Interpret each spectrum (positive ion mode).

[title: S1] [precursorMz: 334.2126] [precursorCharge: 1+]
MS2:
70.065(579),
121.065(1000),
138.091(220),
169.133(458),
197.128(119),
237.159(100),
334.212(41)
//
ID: C18H28N3O3+; most likely C18H27N3O3 as [M+H]+. No structure assigned. Estimated probability 0.99. Observed at 8.2 min.
Annotated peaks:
- 334.212 C18H28N3O3+ (precursor)
- 237.159 C13H21N2O2+ (C5H7NO lost)
- 197.128 C10H17N2O2+ (C8H11NO lost)
- 169.133 C9H17N2O+ (C9H11NO2 lost)
- 138.091 C8H12NO+ (C10H16N2O2 lost)
- 121.065 C8H9O+
- 70.065 C4H8N+
Candidates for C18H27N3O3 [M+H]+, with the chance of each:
- 0.15 COc1ccccc1CNC(=O)C(NC(=O)C1CCCN1)C(C)C (in silico)
- 0.85 none of these

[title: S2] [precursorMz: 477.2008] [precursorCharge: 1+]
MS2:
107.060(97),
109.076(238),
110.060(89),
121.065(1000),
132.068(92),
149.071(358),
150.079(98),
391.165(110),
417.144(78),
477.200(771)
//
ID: Composition C25H30N2NaO6+; not identified further. Another ion of the same compound would help confirm this. Estimated probability 0.90. Observed at 8.2 min.
Annotated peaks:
- 477.200 C25H30N2NaO6+ (precursor)
- 391.165 C23H23N2O4+ (C2H7NaO2 lost)
- 149.071 C8H9N2O+
- 121.065 C8H9O+
- 110.060 C6H8NO+
- 109.076 C6H9N2+
- 107.060 C6H7N2+

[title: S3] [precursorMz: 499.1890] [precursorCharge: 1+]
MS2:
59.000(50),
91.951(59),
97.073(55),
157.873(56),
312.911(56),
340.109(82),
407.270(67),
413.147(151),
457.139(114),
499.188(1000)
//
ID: No confident match or formula. Observed at 8.2 min.

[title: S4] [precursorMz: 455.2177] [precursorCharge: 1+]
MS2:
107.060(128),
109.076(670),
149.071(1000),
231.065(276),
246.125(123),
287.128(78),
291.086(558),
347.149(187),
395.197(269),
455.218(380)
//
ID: Composition C25H31N2O6+; not identified further. Estimated probability 1.00. Observed at 8.2 min.
Annotated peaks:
- 455.218 C25H31N2O6+ (precursor)
- 395.197 C23H27N2O4+ (C2H4O2 lost)
- 347.149 C19H23O6+ (C6H8N2 lost)
- 291.086 C15H15O6+ (C10H16N2 lost)
- 287.128 C17H19O4+ (C8H12N2O2 lost)
- 246.125 C15H18O3+•
- 231.065 C13H11O4+
- 149.071 C8H9N2O+
- 109.076 C6H9N2+
- 107.060 C6H7N2+

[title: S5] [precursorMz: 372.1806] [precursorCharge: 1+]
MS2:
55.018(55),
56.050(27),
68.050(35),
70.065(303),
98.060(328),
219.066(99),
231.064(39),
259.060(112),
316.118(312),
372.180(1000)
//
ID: Cc1c(C)c2c(OCC(=O)NC3CC3)cc3c(c2oc1=O)CCC(C)(C)O3 or a close isomer (C21H25NO5, [M+H]+). Estimated probability 0.91. Observed at 8.2 min.
Annotated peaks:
- 372.180 C21H26NO5+ (precursor)
- 316.118 C17H18NO5+ (C4H8 lost)
- 259.060 C14H11O5+ (C7H15N lost)
- 231.064 C13H11O4+ (C8H15NO lost)
- 219.066 C12H11O4+ (C9H15NO lost)
- 98.060 C5H8NO+
- 70.065 C4H8N+
- 68.050 C4H6N+
- 56.050 C3H6N+
- 55.018 C3H3O+
Candidates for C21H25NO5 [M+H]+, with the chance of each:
- 0.30 Cc1c(C)c2c(OCC(=O)NC3CC3)cc3c(c2oc1=O)CCC(C)(C)O3
- 0.08 CCc1cc(=O)oc2c3c(cc(OCC(=O)NC4CC4)c12)OC(C)(C)CC3
- 0.62 none of these

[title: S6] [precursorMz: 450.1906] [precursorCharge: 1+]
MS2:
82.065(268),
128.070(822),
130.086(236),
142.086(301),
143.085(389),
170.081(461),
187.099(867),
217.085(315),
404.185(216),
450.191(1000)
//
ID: C26H28NO6+; most likely C26H27NO6 as [M+H]+. No structure assigned. Estimated probability 1.00. Observed at 8.2 min.
Annotated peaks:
- 450.191 C26H28NO6+ (precursor)
- 404.185 C25H26NO4+ (CH2O2 lost)
- 217.085 C13H13O3+
- 187.099 C12H13NO+•
- 170.081 C8H12NO3+
- 143.085 C11H11+
- 142.086 C7H12NO2+
- 130.086 C6H12NO2+
- 128.070 C6H10NO2+
- 82.065 C5H8N+
Candidates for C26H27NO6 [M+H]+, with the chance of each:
- 0.10 Cc1c(Cc2ccccc2)c(=O)oc2c(C)c(OCC(=O)N3CCC(C(=O)O)CC3)ccc12
- 0.90 none of these

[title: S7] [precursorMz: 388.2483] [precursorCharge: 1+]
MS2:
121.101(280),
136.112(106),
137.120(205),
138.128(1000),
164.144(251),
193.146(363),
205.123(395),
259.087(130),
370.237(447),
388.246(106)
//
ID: C23H34NO4+; most likely C23H33NO4 as [M+H]+. No structure assigned. Estimated probability 0.93. Observed at 8.2 min.
Annotated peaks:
- 388.246 C23H34NO4+ (precursor)
- 370.237 C23H32NO3+ (H2O lost)
- 205.123 C13H17O2+ (C10H17NO2 lost)
- 193.146 C12H19NO+•
- 164.144 C11H18N+
- 138.128 C9H16N+
- 136.112 C9H14N+
- 121.101 C9H13+

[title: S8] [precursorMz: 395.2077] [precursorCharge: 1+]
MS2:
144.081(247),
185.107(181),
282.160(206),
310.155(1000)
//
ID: C22H26N4O3, [M+H]+: CC(C)C(C(=O)NC1CC1)N1C(=O)N2CCc3c([nH]c4ccccc34)C2(C)C1=O or an isomer (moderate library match). Observed at 8.3 min.
Annotated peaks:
- 310.155 C18H20N3O2+ (C4H7NO lost)
- 282.160 C17H20N3O+ (C5H7NO2 lost)
- 185.107 C12H13N2+
- 144.081 C10H10N+

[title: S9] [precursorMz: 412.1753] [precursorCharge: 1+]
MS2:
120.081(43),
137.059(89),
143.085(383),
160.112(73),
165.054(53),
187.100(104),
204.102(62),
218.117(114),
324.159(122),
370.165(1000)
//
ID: Ion formula probably C23H26NO6+. Estimated probability 0.56. Observed at 8.3 min.
Annotated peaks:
- 370.165 C21H24NO5+ (C2H2O lost)
- 324.159 C20H22NO3+ (C3H4O3 lost)
- 218.117 C13H16NO2+ (C10H10O4 lost)
- 204.102 C12H14NO2+
- 187.100 C12H13NO+•
- 165.054 C9H9O3+
- 160.112 C11H14N+
- 143.085 C11H11+
- 137.059 C8H9O2+
- 120.081 C8H10N+

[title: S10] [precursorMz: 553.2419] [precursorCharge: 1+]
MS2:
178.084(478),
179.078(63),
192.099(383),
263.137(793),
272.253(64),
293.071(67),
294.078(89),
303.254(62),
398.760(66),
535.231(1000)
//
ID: Not annotated. Observed at 8.3 min.

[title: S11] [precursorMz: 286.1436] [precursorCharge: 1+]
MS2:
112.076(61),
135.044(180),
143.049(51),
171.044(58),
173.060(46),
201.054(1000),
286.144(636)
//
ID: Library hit: Piperine; C17H19NO3; [M+H]+; O=C(C=CC=Cc1ccc2c(c1)OCO2)N1CCCCC1. Observed at 8.4 min.
Annotated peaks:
- 286.144 C17H20NO3+ (precursor)
- 201.054 C12H9O3+ (piece *C(=O)C=CC=Cc1ccc2c(c1)OCO2)
- 173.060 C11H9O2+ (piece *C=CC=Cc1ccc2c(c1)OCO2)
- 171.044 C11H7O2+ (C6H13NO lost)
- 143.049 C10H7O+ (C7H13NO2 lost)
- 135.044 C8H7O2+ (C9H13NO lost)
- 112.076 C6H10NO+ (piece *C(=O)N1CCCCC1)

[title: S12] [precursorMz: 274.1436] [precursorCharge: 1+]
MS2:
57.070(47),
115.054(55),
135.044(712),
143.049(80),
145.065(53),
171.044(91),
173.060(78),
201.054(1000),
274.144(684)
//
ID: [M+H]+, C16H19NO3, O1COc2ccc(C=CC=CC(=O)NCC(C)C)cc21, Piperlonguminine [level 2]. Observed at 8.4 min.
Annotated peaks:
- 274.144 C16H20NO3+ (precursor)
- 201.054 C12H9O3+ (piece *C(=O)C=CC=Cc1ccc2c(c1)OCO2)
- 173.060 C11H9O2+ (piece *C=CC=Cc1ccc2c(c1)OCO2)
- 171.044 C11H7O2+ (C5H13NO lost)
- 145.065 C10H9O+ (C6H11NO2 lost)
- 143.049 C10H7O+ (C6H13NO2 lost)
- 135.044 C8H7O2+ (C8H13NO lost)
- 115.054 C9H7+ (C7H13NO3 lost)
- 57.070 C4H9+ (piece *CC(C)C)

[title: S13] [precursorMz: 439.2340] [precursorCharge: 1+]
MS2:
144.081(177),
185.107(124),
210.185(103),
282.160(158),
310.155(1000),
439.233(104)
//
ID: CC(C)C(C(=O)NCC1CCCO1)N1C(=O)N2CCc3c([nH]c4ccccc34)C2(C)C1=O or a close isomer (C24H30N4O4, [M+H]+). Class: Carboxylic acids and derivatives. Estimated probability 0.97. Observed at 8.4 min.
Annotated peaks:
- 439.233 C24H31N4O4+ (precursor)
- 310.155 C18H20N3O2+ (C6H11NO2 lost)
- 282.160 C17H20N3O+ (C7H11NO3 lost)
- 210.185 C13H24NO+
- 185.107 C12H13N2+
- 144.081 C10H10N+
Candidates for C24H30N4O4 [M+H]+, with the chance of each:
- 0.97 CC(C)C(C(=O)NCC1CCCO1)N1C(=O)N2CCc3c([nH]c4ccccc34)C2(C)C1=O
- 0.03 none of these

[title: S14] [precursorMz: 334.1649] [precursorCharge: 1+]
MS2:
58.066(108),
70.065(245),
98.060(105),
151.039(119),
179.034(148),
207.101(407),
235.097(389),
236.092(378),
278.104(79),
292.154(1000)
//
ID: C18H24NO5+; most likely C18H23NO5 as [M+H]+. No structure assigned. Estimated probability 0.94. Observed at 8.4 min.
Annotated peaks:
- 292.154 C16H22NO4+ (C2H2O lost)
- 236.092 C12H14NO4+ (C6H10O lost)
- 235.097 C13H15O4+ (C5H9NO lost)
- 207.101 C12H15O3+ (C6H9NO2 lost)
- 179.034 C9H7O4+ (C9H17NO lost)
- 151.039 C8H7O3+ (C10H17NO2 lost)
- 98.060 C5H8NO+
- 70.065 C4H8N+
- 58.066 C3H8N+

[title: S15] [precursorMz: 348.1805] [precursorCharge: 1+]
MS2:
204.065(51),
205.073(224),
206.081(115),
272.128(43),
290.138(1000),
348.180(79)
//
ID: Composition C19H26NO5+; not identified further. Estimated probability 1.00. Observed at 8.4 min.
Annotated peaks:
- 348.180 C19H26NO5+ (precursor)
- 290.138 C16H20NO4+ (C3H6O lost)
- 272.128 C16H18NO3+ (C3H8O2 lost)
- 206.081 C11H12NO3+ (C8H14O2 lost)
- 205.073 C11H11NO3+•
- 204.065 C11H10NO3+ (C8H16O2 lost)

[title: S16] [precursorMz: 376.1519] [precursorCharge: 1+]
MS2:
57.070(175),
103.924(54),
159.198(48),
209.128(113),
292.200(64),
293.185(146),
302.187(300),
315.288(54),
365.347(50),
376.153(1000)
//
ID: Unassigned. Observed at 8.5 min.

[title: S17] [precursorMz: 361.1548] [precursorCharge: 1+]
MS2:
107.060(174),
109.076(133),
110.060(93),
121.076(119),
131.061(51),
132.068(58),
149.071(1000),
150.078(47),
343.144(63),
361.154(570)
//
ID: C22H21N2O3+; most likely C22H20N2O3 as [M+H]+. No structure assigned. Estimated probability 0.85. Observed at 8.5 min.
Annotated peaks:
- 361.154 C22H21N2O3+ (precursor)
- 343.144 C22H19N2O2+ (H2O lost)
- 149.071 C8H9N2O+
- 131.061 C8H7N2+
- 121.076 C7H9N2+
- 110.060 C6H8NO+
- 109.076 C6H9N2+
- 107.060 C6H7N2+

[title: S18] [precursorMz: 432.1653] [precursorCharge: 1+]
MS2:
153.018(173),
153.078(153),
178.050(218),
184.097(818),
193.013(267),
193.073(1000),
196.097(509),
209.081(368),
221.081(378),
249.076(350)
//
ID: Composition C22H26NO8+; not identified further. Estimated probability 1.00. Observed at 8.6 min.
Annotated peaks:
- 249.076 C13H13O5+ (C9H13NO3 lost)
- 221.081 C12H13O4+
- 209.081 C11H13O4+
- 196.097 C10H14NO3+
- 193.073 C10H11NO3+•
- 193.013 C9H5O5+
- 184.097 C9H14NO3+
- 178.050 C9H8NO3+
- 153.078 C8H11NO2+•
- 153.018 C7H5O4+

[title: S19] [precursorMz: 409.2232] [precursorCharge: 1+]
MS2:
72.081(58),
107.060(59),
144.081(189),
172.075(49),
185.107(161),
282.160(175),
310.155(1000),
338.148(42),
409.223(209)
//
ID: CC(C)C(C(=O)N1CCCC1)N1C(=O)N2CCc3c([nH]c4ccccc34)C2(C)C1=O or a close isomer (C23H28N4O3, [M+H]+). Class: Carboxylic acids and derivatives. Estimated probability 0.95. Observed at 8.6 min.
Annotated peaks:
- 409.223 C23H29N4O3+ (precursor)
- 310.155 C18H20N3O2+ (C5H9NO lost)
- 282.160 C17H20N3O+ (C6H9NO2 lost)
- 185.107 C12H13N2+
- 172.075 C11H10NO+
- 144.081 C10H10N+
- 107.060 C6H7N2+
- 72.081 C4H10N+
Candidates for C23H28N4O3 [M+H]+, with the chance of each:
- 0.95 CC(C)C(C(=O)N1CCCC1)N1C(=O)N2CCc3c([nH]c4ccccc34)C2(C)C1=O
- 0.05 none of these

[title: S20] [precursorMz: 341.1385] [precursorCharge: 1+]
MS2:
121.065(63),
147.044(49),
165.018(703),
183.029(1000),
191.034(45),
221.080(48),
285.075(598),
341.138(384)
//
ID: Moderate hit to 8-Prenylnaringenin, CC(C)=CCc1c(O)cc(O)c2c1OC(c1ccc(O)cc1)CC2=O; C20H20O5 as [M+H]+. The formula is firmer than the structure. Observed at 8.6 min.
Annotated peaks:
- 341.138 C20H21O5+ (precursor)
- 285.075 C16H13O5+ (C4H8 lost)
- 221.080 C12H13O4+ (C8H8O lost)
- 191.034 C10H7O4+ (C10H14O lost)
- 183.029 C8H7O5+ (C12H14 lost)
- 165.018 C8H5O4+ (C12H16O lost)
- 147.044 C9H7O2+ (C11H14O3 lost)
- 121.065 C8H9O+

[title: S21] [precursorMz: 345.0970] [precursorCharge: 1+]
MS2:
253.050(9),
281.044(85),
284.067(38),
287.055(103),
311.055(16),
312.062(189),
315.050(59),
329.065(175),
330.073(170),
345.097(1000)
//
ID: C18H16O7, seen as [M+H]+. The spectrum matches santin, COc1ccc(-c2oc3cc(O)c(OC)c(O)c3c(=O)c2OC)cc1 (MSI level 2). Observed at 8.7 min.
Annotated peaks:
- 345.097 C18H17O7+ (precursor)
- 330.073 C17H14O7+•
- 329.065 C17H13O7+ (CH4 lost)
- 315.050 C16H11O7+ (C2H6 lost)
- 312.062 C17H12O6+•
- 311.055 C17H11O6+ (CH6O lost)
- 287.055 C15H11O6+ (C3H6O lost)
- 284.067 C16H12O5+•
- 281.044 C16H9O5+ (C2H8O2 lost)
- 253.050 C15H9O4+ (C3H8O3 lost)

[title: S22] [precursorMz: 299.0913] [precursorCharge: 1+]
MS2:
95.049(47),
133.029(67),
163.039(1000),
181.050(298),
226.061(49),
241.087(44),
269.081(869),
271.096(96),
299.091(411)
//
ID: Composition C17H15O5+; not identified further. Estimated probability 0.97. Observed at 8.7 min.
Annotated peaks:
- 299.091 C17H15O5+ (precursor)
- 271.096 C16H15O4+ (CO lost)
- 269.081 C16H13O4+ (CH2O lost)
- 241.087 C15H13O3+ (C2H2O2 lost)
- 181.050 C9H9O4+ (C8H6O lost)
- 163.039 C9H7O3+ (C8H8O2 lost)
- 133.029 C8H5O2+ (C9H10O3 lost)
- 95.049 C6H7O+

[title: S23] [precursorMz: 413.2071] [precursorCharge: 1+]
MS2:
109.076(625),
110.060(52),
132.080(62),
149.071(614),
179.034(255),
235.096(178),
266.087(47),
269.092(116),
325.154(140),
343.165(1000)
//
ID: Formula C23H28N2O5 ([M+H]+), rings plus double bonds: 11. No structure assigned. Observed at 8.7 min.
Annotated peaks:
- 343.165 C19H23N2O4+ (C4H6O lost)
- 325.154 C19H21N2O3+ (C4H8O2 lost)
- 269.092 C15H13N2O3+ (C8H16O2 lost)
- 235.096 C13H15O4+ (C10H14N2O lost)
- 179.034 C9H7O4+
- 149.071 C8H9N2O+
- 132.080 C9H10N+
- 110.060 C6H8NO+
- 109.076 C6H9N2+

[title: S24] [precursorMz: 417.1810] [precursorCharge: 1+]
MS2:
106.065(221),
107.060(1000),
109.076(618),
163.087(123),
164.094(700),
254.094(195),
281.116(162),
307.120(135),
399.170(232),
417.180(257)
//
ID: C25H25N2O4+; most likely C25H24N2O4 as [M+H]+. No structure assigned. Estimated probability 0.73. Observed at 8.9 min.
Annotated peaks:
- 417.180 C25H25N2O4+ (precursor)
- 399.170 C25H23N2O3+ (H2O lost)
- 307.120 C19H17NO3+•
- 281.116 C18H17O3+ (C7H8N2O lost)
- 254.094 C16H14O3+•
- 164.094 C9H12N2O+•
- 163.087 C9H11N2O+
- 109.076 C6H9N2+
- 107.060 C6H7N2+
- 106.065 C7H8N+

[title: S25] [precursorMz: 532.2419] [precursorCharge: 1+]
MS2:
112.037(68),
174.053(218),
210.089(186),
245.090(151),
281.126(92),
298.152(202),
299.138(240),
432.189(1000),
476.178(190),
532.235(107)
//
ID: [M+Na]+ of C28H35N3O6; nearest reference CC(NC(=O)C1(c2ccccc2)CCN(C(=O)OC(C)(C)C)CC1)C(=O)NC(C(=O)O)c1ccccc1, or a close isomer. Observed at 8.9 min.
Annotated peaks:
- 476.178 C24H27N3NaO6+ (C4H8 lost)
- 432.189 C23H27N3NaO4+ (C5H8O2 lost)
- 299.138 C17H19N2O3+
- 298.152 C15H21N3NaO2+
- 281.126 C15H18N2NaO2+
- 245.090 C11H14N2NaO3+
- 210.089 C12H13NNaO+
- 174.053 C8H9NNaO2+
- 112.037 C3H7NNaO2+

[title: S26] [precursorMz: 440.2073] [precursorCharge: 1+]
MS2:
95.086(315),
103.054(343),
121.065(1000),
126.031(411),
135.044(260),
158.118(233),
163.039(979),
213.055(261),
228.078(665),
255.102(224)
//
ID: C25H30NO6+; most likely C25H29NO6 as [M+H]+. No structure assigned. Estimated probability 0.92. Observed at 8.9 min.
Annotated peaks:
- 255.102 C16H15O3+ (C9H15NO3 lost)
- 228.078 C14H12O3+•
- 213.055 C13H9O3+
- 163.039 C9H7O3+
- 158.118 C8H16NO2+
- 135.044 C8H7O2+
- 126.031 C6H6O3+•
- 121.065 C8H9O+
- 103.054 C8H7+
- 95.086 C7H11+

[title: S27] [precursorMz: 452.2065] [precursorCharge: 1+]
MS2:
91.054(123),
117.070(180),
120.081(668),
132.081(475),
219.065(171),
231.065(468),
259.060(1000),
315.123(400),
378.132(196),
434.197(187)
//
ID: [M+H]+ of C26H29NO6; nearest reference Cc1c(C)c2c(OCC(=O)NCC(O)c3ccccc3)cc3c(c2oc1=O)CCC(C)(C)O3, or a close isomer. Observed at 9.0 min.
Annotated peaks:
- 434.197 C26H28NO5+ (H2O lost)
- 378.132 C22H20NO5+ (C4H10O lost)
- 315.123 C18H19O5+ (C8H11NO lost)
- 259.060 C14H11O5+ (C12H19NO lost)
- 231.065 C13H11O4+
- 219.065 C12H11O4+
- 132.081 C9H10N+
- 120.081 C8H10N+
- 117.070 C9H9+

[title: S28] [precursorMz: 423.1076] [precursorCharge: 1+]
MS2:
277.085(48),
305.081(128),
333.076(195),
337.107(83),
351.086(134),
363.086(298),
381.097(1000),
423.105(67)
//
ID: Composition C23H19O8+; not identified further. Estimated probability 1.00. Observed at 9.0 min.
Annotated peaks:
- 423.105 C23H19O8+ (precursor)
- 381.097 C21H17O7+ (C2H2O lost)
- 363.086 C21H15O6+ (C2H4O2 lost)
- 351.086 C20H15O6+ (C3H4O2 lost)
- 337.107 C20H17O5+ (C3H2O3 lost)
- 333.076 C20H13O5+ (C3H6O3 lost)
- 305.081 C19H13O4+ (C4H6O4 lost)
- 277.085 C18H13O3+ (C5H6O5 lost)

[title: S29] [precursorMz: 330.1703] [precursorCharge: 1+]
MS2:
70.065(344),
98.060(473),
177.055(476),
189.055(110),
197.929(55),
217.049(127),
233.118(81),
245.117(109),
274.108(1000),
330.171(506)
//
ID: Composition C19H24NO4+; not identified further. Estimated probability 0.98. Observed at 9.0 min.
Annotated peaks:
- 330.171 C19H24NO4+ (precursor)
- 274.108 C15H16NO4+ (C4H8 lost)
- 245.117 C15H17O3+ (C4H7NO lost)
- 217.049 C12H9O4+ (C7H15N lost)
- 189.055 C11H9O3+ (C8H15NO lost)
- 177.055 C10H9O3+ (C9H15NO lost)
- 98.060 C5H8NO+
- 70.065 C4H8N+

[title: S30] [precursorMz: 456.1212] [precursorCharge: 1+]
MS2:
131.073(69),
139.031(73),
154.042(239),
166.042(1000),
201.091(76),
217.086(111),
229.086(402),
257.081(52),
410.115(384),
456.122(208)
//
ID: [M+H]+ of C24H22ClNO6; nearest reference O=C(COc1ccc2c3c(c(=O)oc2c1)CCCC3)NC(Cc1ccc(Cl)cc1)C(=O)O, or a close isomer. Observed at 9.1 min.
Annotated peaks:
- 456.122 C24H23ClNO6+ (precursor)
- 410.115 C23H21ClNO4+ (CH2O2 lost)
- 257.081 C15H13O4+ (C9H10ClNO2 lost)
- 229.086 C14H13O3+
- 217.086 C13H13O3+
- 201.091 C13H13O2+
- 166.042 C9H9ClN+
- 154.042 C8H9ClN+
- 139.031 C8H8Cl+

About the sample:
MS platform: Q Exactive
Preparation in this study: Natural product library mixture, with and without UV exposure, analysed by LC-MS on a Q Exactive.
Treatment: UV light exposure
Material: natural products mixture
Project: NIH Natural products mixture exposed to UV light
